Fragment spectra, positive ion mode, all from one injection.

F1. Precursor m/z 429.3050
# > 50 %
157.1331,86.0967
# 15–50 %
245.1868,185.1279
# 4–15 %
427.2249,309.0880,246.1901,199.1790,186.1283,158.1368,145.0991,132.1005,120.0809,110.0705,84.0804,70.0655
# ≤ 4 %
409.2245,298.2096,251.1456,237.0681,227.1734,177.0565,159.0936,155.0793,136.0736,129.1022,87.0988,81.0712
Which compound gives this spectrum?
Ion C21H41N4O5+, likely [M+H]+ of C21H40N4O5; structure open. Class: Polypeptides. tR 227 s.
Peaks:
  m/z 245.1868 C12H25N2O3+ (loss of C9H16N2O2)
  m/z 185.1279 C9H17N2O2+
  m/z 157.1331 C8H17N2O+
  m/z 120.0809 C8H10N+
  m/z 110.0705 C5H8N3+
  m/z 86.0967 C5H12N+
  m/z 84.0804 C5H10N+
  m/z 70.0655 C4H8N+

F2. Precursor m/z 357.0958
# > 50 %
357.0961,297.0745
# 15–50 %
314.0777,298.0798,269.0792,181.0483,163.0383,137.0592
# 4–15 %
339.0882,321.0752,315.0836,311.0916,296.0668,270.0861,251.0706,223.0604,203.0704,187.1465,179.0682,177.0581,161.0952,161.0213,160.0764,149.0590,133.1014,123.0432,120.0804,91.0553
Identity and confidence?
Composition C19H17O7+; not identified further. tR 228 s.
Peaks:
  m/z 357.0961 precursor
  m/z 339.0882 C19H15O6+ (loss of H2O)
  m/z 321.0752 C19H13O5+ (loss of 2 H2O)
  m/z 311.0916 C18H15O5+ (loss of CH2O2)
  m/z 297.0745 C17H13O5+ (loss of C2H4O2)
  m/z 269.0792 C16H13O4+ (loss of C3H4O3)
  m/z 251.0706 C16H11O3+ (loss of C3H6O4)
  m/z 223.0604 C11H11O5+ (loss of C8H6O2)
  m/z 203.0704 C12H11O3+ (loss of C7H6O4)
  m/z 181.0483 C9H9O4+ (loss of C10H8O3)
  m/z 163.0383 C9H7O3+ (loss of C10H10O4)
  m/z 161.0952 C11H13O+ (loss of C8H4O6)
  m/z 149.0590 C9H9O2+
  m/z 137.0592 C8H9O2+
  m/z 123.0432 C7H7O2+
  m/z 91.0553 C7H7+

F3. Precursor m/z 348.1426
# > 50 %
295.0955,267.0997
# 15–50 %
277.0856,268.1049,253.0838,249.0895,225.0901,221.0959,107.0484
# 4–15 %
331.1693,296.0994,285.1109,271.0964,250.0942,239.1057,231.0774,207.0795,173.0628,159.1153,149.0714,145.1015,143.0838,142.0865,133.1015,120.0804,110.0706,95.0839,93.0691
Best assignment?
Ion C18H22NO6+, likely [M+NH4]+ of C18H18O6; structure open. tR 230 s.
Peaks:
  m/z 295.0955 C18H15O4+ (loss of 2 H2O + NH3)
  m/z 285.1109 C17H17O4+ (loss of CH5NO2)
  m/z 277.0856 C18H13O3+ (loss of H9NO3)
  m/z 271.0964 C16H15O4+ (loss of C2H7NO2)
  m/z 267.0997 C17H15O3+ (loss of CH7NO3)
  m/z 249.0895 C17H13O2+ (loss of CH9NO4)
  m/z 239.1057 C16H15O2+ (loss of C2H7NO4)
  m/z 225.0901 C15H13O2+ (loss of C3H9NO4)
  m/z 221.0959 C16H13O+ (loss of C2H9NO5)
  m/z 207.0795 C15H11O+ (loss of C3H11NO5)
  m/z 145.1015 C11H13+
  m/z 133.1015 C10H13+
  m/z 107.0484 C7H7O+
  m/z 93.0691 C7H9+

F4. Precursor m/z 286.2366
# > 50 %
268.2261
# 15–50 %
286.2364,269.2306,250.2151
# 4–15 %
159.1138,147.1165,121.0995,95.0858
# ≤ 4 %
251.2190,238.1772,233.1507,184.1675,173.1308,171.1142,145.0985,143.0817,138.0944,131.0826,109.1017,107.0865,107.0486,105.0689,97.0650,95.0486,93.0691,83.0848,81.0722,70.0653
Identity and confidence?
Ion C16H32NO3+, likely [M+H]+ of C16H31NO3; structure open. tR 232 s.
Ranked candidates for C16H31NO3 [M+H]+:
  14% CC1NC(CCCCCCCCCC(=O)O)CCC1O (in silico)
  86% something else
Peaks:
  m/z 286.2364 precursor
  m/z 268.2261 C16H30NO2+ (loss of H2O)
  m/z 250.2151 C16H28NO+ (loss of 2 H2O)
  m/z 147.1165 C11H15+ (loss of C5H17NO3)
  m/z 95.0858 C7H11+ (loss of C9H21NO3)

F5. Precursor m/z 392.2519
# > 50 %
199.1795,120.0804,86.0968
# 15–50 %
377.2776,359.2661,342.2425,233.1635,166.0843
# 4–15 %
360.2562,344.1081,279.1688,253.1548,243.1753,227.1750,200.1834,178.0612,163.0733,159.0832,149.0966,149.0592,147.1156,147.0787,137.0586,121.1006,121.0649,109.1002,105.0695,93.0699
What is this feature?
Ion C21H34N3O4+, likely [M+H]+ of C21H33N3O4; structure open. Class: Polypeptides. tR 235 s.
Peaks:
  m/z 342.2425 C17H32N3O4+ (loss of C4H2)
  m/z 279.1688 C15H23N2O3+ (loss of C6H11NO)
  m/z 253.1548 C13H21N2O3+ (loss of C8H13NO)
  m/z 243.1753 C17H23O+ (loss of C4H11N3O3)
  m/z 233.1635 C14H21N2O+ (loss of C7H13NO3)
  m/z 227.1750 C12H23N2O2+ (loss of C9H11NO2)
  m/z 199.1795 C11H23N2O+ (loss of C10H11NO3)
  m/z 178.0612 C8H8N3O2+
  m/z 166.0843 C4H12N3O4+
  m/z 163.0733 C5H11N2O4+
  m/z 149.0966 C10H13O+
  m/z 149.0592 C9H9O2+
  m/z 121.1006 C9H13+
  m/z 121.0649 C8H9O+
  m/z 120.0804 C8H10N+
  m/z 109.1002 C8H13+
  m/z 105.0695 C8H9+
  m/z 93.0699 C7H9+
  m/z 86.0968 C5H12N+

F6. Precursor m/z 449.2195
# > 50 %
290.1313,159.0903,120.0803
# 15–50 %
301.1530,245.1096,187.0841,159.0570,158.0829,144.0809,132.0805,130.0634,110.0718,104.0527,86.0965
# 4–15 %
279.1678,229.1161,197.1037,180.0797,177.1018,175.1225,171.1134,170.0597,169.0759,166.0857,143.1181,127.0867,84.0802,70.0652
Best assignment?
Ion C22H33N4O4S+, likely [M+H]+ of C22H32N4O4S; structure open. tR 237 s.
Peaks:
  m/z 301.1530 C17H21N2O3+ (loss of C5H12N2OS)
  m/z 290.1313 C15H20N3OS+ (loss of C7H13NO3)
  m/z 197.1037 C8H13N4O2+
  m/z 187.0841 C6H11N4O3+
  m/z 177.1018 C10H13N2O+
  m/z 175.1225 C11H15N2+
  m/z 171.1134 C8H15N2O2+
  m/z 166.0857 C9H12NO2+
  m/z 159.0570 C9H7N2O+
  m/z 158.0829 C7H12NO3+
  m/z 144.0809 C10H10N+
  m/z 143.1181 C7H15N2O+
  m/z 132.0805 C9H10N+
  m/z 127.0867 C6H11N2O+
  m/z 120.0803 C8H10N+
  m/z 110.0718 C5H8N3+
  m/z 104.0527 C4H10NS+
  m/z 86.0965 C5H12N+
  m/z 84.0802 C5H10N+
  m/z 70.0652 C4H8N+

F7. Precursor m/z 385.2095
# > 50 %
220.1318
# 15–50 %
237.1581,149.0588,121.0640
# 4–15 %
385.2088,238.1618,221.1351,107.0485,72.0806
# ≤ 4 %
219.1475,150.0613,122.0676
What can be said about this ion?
Composition C22H29N2O4+; not identified further. tR 238 s.
Peaks:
  m/z 385.2088 precursor
  m/z 237.1581 C13H21N2O2+ (loss of C9H8O2)
  m/z 220.1318 C13H18NO2+ (loss of C9H11NO2)
  m/z 149.0588 C9H9O2+
  m/z 121.0640 C8H9O+
  m/z 107.0485 C7H7O+
  m/z 72.0806 C4H10N+

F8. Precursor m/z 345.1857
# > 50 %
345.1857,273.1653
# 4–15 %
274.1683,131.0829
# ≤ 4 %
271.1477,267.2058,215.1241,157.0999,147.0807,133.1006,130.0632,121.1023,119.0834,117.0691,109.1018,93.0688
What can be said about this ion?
Ion C15H30NaO7+, likely [M+Na]+ of C15H30O7; structure open. tR 239 s.
Ranked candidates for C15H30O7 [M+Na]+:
  22% CC(O)COC(C)COC(C)COC(C)COCCC(=O)O
  12% CC(O)COC(C)COC(C)COC(C)COC(C)C(=O)O (in silico)
  7% CCCCOCCOCCOCCOCCOCCC(=O)O
  59% something else
Peaks:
  m/z 345.1857 precursor
  m/z 273.1653 C12H26NaO5+ (loss of C3H4O2)

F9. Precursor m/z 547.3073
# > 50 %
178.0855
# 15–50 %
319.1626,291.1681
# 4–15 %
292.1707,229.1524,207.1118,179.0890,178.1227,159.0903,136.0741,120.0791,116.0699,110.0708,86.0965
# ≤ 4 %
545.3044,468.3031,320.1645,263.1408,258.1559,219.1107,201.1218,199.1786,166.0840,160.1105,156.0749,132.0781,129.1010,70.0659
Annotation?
Ion C28H43N4O7+, likely [M+H]+ of C28H42N4O7; structure open. tR 244 s.
Peaks:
  m/z 319.1626 C12H23N4O6+
  m/z 291.1681 C11H23N4O5+
  m/z 207.1118 C11H15N2O2+
  m/z 178.1227 C11H16NO+
  m/z 116.0699 C5H10NO2+
  m/z 110.0708 C5H8N3+
  m/z 86.0965 C5H12N+

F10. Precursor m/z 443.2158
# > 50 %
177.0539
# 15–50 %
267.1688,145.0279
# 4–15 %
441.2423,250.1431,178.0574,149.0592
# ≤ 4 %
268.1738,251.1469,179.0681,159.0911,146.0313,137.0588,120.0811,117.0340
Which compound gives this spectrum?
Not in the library, but it fragments like Diferuloyl putrescine (COc1cc(C=CC(=O)NCCCCNC(=O)C=Cc2ccc(O)c(OC)c2)ccc1O) offset by +2.0157 = +H2. Formula C24H30N2O6, [M+H]+. Reads as two more hydrogens (a reduced form). The link is tentative. tR 245 s.
Peaks:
  m/z 250.1431 C14H20NO3+ (loss of C10H11NO3)
  m/z 179.0681 C5H11N2O5+
  m/z 177.0539 C10H9O3+
  m/z 149.0592 C9H9O2+
  m/z 145.0279 C9H5O2+
  m/z 117.0340 C8H5O+

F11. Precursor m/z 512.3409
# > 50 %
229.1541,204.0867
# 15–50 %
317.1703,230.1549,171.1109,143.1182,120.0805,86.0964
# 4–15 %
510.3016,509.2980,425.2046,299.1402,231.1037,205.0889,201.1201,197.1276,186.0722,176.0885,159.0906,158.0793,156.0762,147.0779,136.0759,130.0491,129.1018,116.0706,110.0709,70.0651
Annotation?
Ion C25H46N5O6+, likely [M+H]+ of C25H45N5O6; structure open. Class: Polypeptides. tR 245 s.
Peaks:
  m/z 317.1703 C14H25N2O6+ (loss of C11H21N3)
  m/z 231.1037 C14H15O3+
  m/z 229.1541 C11H21N2O3+
  m/z 186.0722 C3H12N3O6+
  m/z 159.0906 C10H11N2+
  m/z 156.0762 C6H10N3O2+
  m/z 147.0779 C5H11N2O3+
  m/z 143.1182 C7H15N2O+
  m/z 136.0759 C8H10NO+
  m/z 130.0491 C5H8NO3+
  m/z 129.1018 C6H13N2O+
  m/z 120.0805 C8H10N+
  m/z 116.0706 C5H10NO2+
  m/z 110.0709 C5H8N3+
  m/z 86.0964 C5H12N+
  m/z 70.0651 C4H8N+

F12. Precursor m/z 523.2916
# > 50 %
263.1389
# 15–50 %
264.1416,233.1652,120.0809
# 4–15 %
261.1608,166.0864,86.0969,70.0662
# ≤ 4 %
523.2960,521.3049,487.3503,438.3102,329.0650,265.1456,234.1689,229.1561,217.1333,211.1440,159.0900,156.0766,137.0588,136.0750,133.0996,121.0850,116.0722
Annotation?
Ion C29H39N4O5+, likely [M+H]+ of C29H38N4O5; structure open. tR 250 s.
Ranked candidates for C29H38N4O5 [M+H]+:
  10% CCC(C)C(NC(=O)C(N)Cc1ccccc1)C(=O)N1CCCC1C(=O)NC(Cc1ccccc1)C(=O)O (in silico)
  9% CC(C)CC(NC(=O)C(N)Cc1ccccc1)C(=O)N1CCCC1C(=O)NC(Cc1ccccc1)C(=O)O (in silico)
  81% something else
Peaks:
  m/z 523.2960 precursor
  m/z 263.1389 C14H19N2O3+
  m/z 261.1608 C15H21N2O2+
  m/z 233.1652 C14H21N2O+
  m/z 166.0864 C9H12NO2+
  m/z 120.0809 C8H10N+
  m/z 86.0969 C5H12N+
  m/z 70.0662 C4H8N+

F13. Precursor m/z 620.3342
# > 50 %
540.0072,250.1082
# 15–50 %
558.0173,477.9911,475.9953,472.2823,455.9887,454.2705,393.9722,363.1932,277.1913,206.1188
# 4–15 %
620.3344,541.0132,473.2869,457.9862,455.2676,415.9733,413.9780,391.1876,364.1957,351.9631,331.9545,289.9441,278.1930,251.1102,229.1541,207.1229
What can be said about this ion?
No annotation. tR 263 s.

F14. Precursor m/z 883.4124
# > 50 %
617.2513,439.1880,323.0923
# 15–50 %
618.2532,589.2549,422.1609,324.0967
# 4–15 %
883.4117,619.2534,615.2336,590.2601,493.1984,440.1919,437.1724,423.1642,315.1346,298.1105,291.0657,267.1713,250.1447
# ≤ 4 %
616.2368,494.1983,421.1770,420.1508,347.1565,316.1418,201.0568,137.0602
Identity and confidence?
No annotation. tR 266 s.

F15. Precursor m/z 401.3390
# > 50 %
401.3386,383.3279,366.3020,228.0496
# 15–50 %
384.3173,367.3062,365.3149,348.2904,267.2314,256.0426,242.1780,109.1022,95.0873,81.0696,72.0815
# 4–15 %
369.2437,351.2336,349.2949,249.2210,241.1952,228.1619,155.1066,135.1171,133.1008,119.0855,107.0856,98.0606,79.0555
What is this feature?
Ion C22H45N2O4+, likely [M+H]+ of C22H44N2O4; structure open. tR 279 s.
Peaks:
  m/z 401.3386 precursor
  m/z 383.3279 C22H43N2O3+ (loss of H2O)
  m/z 366.3020 C22H40NO3+ (loss of H2O + NH3)
  m/z 365.3149 C22H41N2O2+ (loss of 2 H2O)
  m/z 348.2904 C22H38NO2+ (loss of 2 H2O + NH3)
  m/z 267.2314 C17H31O2+ (loss of C5H14N2O2)
  m/z 242.1780 C13H24NO3+ (loss of C9H21NO)
  m/z 228.1619 C12H22NO3+ (loss of C10H23NO)
  m/z 155.1066 C9H15O2+
  m/z 135.1171 C10H15+
  m/z 133.1008 C10H13+
  m/z 119.0855 C9H11+
  m/z 109.1022 C8H13+
  m/z 107.0856 C8H11+
  m/z 98.0606 C5H8NO+
  m/z 95.0873 C7H11+
  m/z 81.0696 C6H9+
  m/z 79.0555 C6H7+
  m/z 72.0815 C4H10N+

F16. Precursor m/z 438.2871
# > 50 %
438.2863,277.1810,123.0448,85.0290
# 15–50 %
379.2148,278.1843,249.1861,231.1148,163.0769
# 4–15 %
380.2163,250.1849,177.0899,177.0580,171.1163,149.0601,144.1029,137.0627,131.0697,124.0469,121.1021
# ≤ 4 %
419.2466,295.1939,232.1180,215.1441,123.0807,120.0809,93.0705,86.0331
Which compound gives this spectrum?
[M+H]+ of CAR 17:4;O2, C24H39NO6 (rule-based lipid annotation). The places of the oxygens and of any double bond are not determined. tR 284 s.
Peaks:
  m/z 438.2863 precursor
  m/z 379.2148 C21H31O6+ (loss of C3H9N)
  m/z 277.1810 C17H25O3+ (loss of C7H15NO3)
  m/z 249.1861 C16H25O2+ (loss of C8H15NO4)
  m/z 177.0899 C11H13O2+
  m/z 171.1163 C13H15+
  m/z 163.0769 C10H11O2+
  m/z 149.0601 C9H9O2+
  m/z 144.1029 C7H14NO2+
  m/z 131.0697 C6H11O3+
  m/z 123.0448 C7H7O2+
  m/z 121.1021 C9H13+
  m/z 85.0290 C4H5O2+

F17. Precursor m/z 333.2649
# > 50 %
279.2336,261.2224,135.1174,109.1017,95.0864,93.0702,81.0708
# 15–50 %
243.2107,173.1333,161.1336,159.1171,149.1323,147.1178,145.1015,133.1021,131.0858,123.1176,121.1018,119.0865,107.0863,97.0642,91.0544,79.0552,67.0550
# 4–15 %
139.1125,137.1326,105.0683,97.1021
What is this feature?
Ion C18H37O5+, likely [M+H]+ of C18H36O5; structure open. Class: Fatty Acyls. tR 287 s.
Peaks:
  m/z 279.2336 C18H31O2+ (loss of 3 H2O)
  m/z 261.2224 C18H29O+ (loss of H8O4)
  m/z 243.2107 C18H27+ (loss of H10O5)
  m/z 173.1333 C13H17+ (loss of C5H20O5)
  m/z 161.1336 C12H17+ (loss of C6H20O5)
  m/z 159.1171 C12H15+ (loss of C6H22O5)
  m/z 149.1323 C11H17+ (loss of C7H20O5)
  m/z 147.1178 C11H15+ (loss of C7H22O5)
  m/z 145.1015 C11H13+ (loss of C7H24O5)
  m/z 139.1125 C9H15O+ (loss of C9H22O4)
  m/z 137.1326 C10H17+ (loss of C8H20O5)
  m/z 135.1174 C10H15+ (loss of C8H22O5)
  m/z 133.1021 C10H13+
  m/z 131.0858 C10H11+
  m/z 123.1176 C9H15+
  m/z 121.1018 C9H13+
  m/z 119.0865 C9H11+
  m/z 109.1017 C8H13+
  m/z 107.0863 C8H11+
  m/z 97.1021 C7H13+
  m/z 97.0642 C6H9O+
  m/z 95.0864 C7H11+
  m/z 93.0702 C7H9+
  m/z 91.0544 C7H7+
  m/z 81.0708 C6H9+
  m/z 79.0552 C6H7+
  m/z 67.0550 C5H7+

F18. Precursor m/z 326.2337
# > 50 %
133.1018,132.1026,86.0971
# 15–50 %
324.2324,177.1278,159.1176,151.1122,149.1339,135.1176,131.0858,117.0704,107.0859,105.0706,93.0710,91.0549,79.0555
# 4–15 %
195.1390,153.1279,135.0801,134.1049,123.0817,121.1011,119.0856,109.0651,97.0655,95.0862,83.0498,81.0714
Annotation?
Composition C18H32NO4+; not identified further. Class: Carboxylic acids and derivatives. tR 294 s.
Ranked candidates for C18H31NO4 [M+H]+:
  21% N-<9,10-dihydrojasmonoyl>-(S)-isoleucine, CCCCCC1C(=O)CCC1CC(=O)NC(C(=O)O)C(C)CC
  79% something else
Peaks:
  m/z 195.1390 C12H19O2+ (loss of C6H13NO2)
  m/z 177.1278 C12H17O+ (loss of C6H15NO3)
  m/z 159.1176 C12H15+ (loss of C6H17NO4)
  m/z 153.1279 C10H17O+ (loss of C8H15NO3)
  m/z 151.1122 C10H15O+ (loss of C8H17NO3)
  m/z 149.1339 C11H17+ (loss of C7H15NO4)
  m/z 135.1176 C10H15+ (loss of C8H17NO4)
  m/z 135.0801 C9H11O+ (loss of C9H21NO3)
  m/z 133.1018 C10H13+ (loss of C8H19NO4)
  m/z 132.1026 C6H14NO2+ (loss of C12H18O2)
  m/z 131.0858 C10H11+ (loss of C8H21NO4)
  m/z 123.0817 C8H11O+
  m/z 121.1011 C9H13+
  m/z 119.0856 C9H11+
  m/z 117.0704 C9H9+
  m/z 109.0651 C7H9O+
  m/z 107.0859 C8H11+
  m/z 105.0706 C8H9+
  m/z 97.0655 C6H9O+
  m/z 95.0862 C7H11+
  m/z 93.0710 C7H9+
  m/z 91.0549 C7H7+
  m/z 86.0971 C5H12N+
  m/z 83.0498 C5H7O+
  m/z 81.0714 C6H9+
  m/z 79.0555 C6H7+

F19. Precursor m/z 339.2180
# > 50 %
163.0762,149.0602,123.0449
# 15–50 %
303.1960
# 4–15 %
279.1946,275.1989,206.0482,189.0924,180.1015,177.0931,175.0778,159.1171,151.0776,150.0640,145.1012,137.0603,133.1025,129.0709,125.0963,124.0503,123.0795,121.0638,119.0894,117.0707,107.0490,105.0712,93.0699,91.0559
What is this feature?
Ion C19H31O5+, likely [M+H]+ of C19H30O5; structure open. tR 314 s.
Ranked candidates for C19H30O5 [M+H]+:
  7% O=C(O)CCCCCCCCCCC(O)Cc1cc(O)cc(O)c1 (in silico)
  3% CC(=O)OC(CCCCCCCC(C)O)Cc1cc(O)cc(O)c1 (in silico)
  90% something else
Peaks:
  m/z 303.1960 C19H27O3+ (loss of 2 H2O)
  m/z 279.1946 C17H27O3+ (loss of C2H4O2)
  m/z 275.1989 C18H27O2+ (loss of CH2O2 + H2O)
  m/z 177.0931 C11H13O2+ (loss of C8H18O3)
  m/z 163.0762 C10H11O2+ (loss of C9H20O3)
  m/z 159.1171 C12H15+ (loss of C7H16O5)
  m/z 149.0602 C9H9O2+ (loss of C10H22O3)
  m/z 145.1012 C11H13+ (loss of C8H18O5)
  m/z 137.0603 C8H9O2+
  m/z 133.1025 C10H13+
  m/z 129.0709 C10H9+
  m/z 125.0963 C8H13O+
  m/z 123.0795 C8H11O+
  m/z 123.0449 C7H7O2+
  m/z 121.0638 C8H9O+
  m/z 117.0707 C9H9+
  m/z 107.0490 C7H7O+
  m/z 105.0712 C8H9+
  m/z 93.0699 C7H9+
  m/z 91.0559 C7H7+

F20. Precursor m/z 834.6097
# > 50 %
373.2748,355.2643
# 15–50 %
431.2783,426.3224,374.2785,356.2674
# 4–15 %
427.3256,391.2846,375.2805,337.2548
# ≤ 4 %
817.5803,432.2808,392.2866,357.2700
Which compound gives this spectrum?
Composition C48H84NO10+; not identified further. Class: Steroids and steroid derivatives. tR 321 s.
Peaks:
  m/z 426.3224 C24H44NO5+
  m/z 391.2846 C24H39O4+
  m/z 373.2748 C24H37O3+
  m/z 355.2643 C24H35O2+
  m/z 337.2548 C24H33O+

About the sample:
Sample origin: Mus musculus
Mass spectrometer: maXis
Preparation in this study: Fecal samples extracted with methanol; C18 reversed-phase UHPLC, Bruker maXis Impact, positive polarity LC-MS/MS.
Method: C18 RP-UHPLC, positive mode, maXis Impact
Extract: methanol
Material: feces
Project: SEED Mouse Fecal
